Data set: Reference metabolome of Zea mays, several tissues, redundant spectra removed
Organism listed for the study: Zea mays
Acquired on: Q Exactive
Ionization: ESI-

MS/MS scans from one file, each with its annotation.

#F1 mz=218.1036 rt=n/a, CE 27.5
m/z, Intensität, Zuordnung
59.0138, 42, C2H3O2- acetate or sugar cross-ring ion
71.0139, 133, C3H3O2-
71.0502, 291, C4H7O- from *C(C)(C)CO
88.0404, 999, C3H6NO2-
99.0451, 103, C5H7O2-
116.0716, 38, C5H10NO2-
146.0823, 622, C6H12NO3- from *NC(=O)C(O)C(C)(C)CO
218.1035, 337, C9H16NO5- precursor
Result: Neutral formula C9H17NO5 ([M-H]-); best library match pantothenic acid, SMILES CC(C)(CO)C(O)C(=O)NCCC(=O)O.

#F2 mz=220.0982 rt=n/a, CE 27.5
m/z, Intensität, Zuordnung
59.0139, 628, C2H3O2-
134.0374, 60, 
161.0457, 78, 
204.0667, 321, C11H10NO3-
205.0745, 999, C11H11NO3-•
206.0779, 60, 
220.0980, 309, C12H14NO3- precursor
Result: C12H14NO3-; most likely C12H15NO3 as [M-H]-. No structure assigned. Likely class: Cinnamic acids and derivatives. (p = 0.99).
Ranked candidates for C12H15NO3 [M-H]-: N-ethyl-3-(4-hydroxy-3-methoxyphenyl)prop-2-enamide, CCNC(=O)C=Cc1ccc(O)c(OC)c1 (0.19); CCNC(=O)C=Cc1ccc(OC)c(O)c1 (in silico) (0.17); not listed (0.64)

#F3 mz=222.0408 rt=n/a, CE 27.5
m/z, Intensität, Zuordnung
59.0138, 60, C2H3O2-
117.0345, 68, C8H5O-
132.0454, 65, C8H6NO-
160.0403, 999, C9H6NO2-
161.0438, 51, 
Result: C10H8NO5-; most likely C10H9NO5 as [M-H]-. No structure assigned. (p = 0.97).
Ranked candidates for C10H9NO5 [M-H]-: 2,3-dihydro-3,5-dihydroxy-2-oxo-3-indoleacetic acid, O=C(O)CC1(O)C(=O)Nc2ccc(O)cc21 (0.07); Echinosporin, NC(=O)C1=CC2C3C=CC2(O)C(=O)OC3O1 (0.04); not listed (0.89)
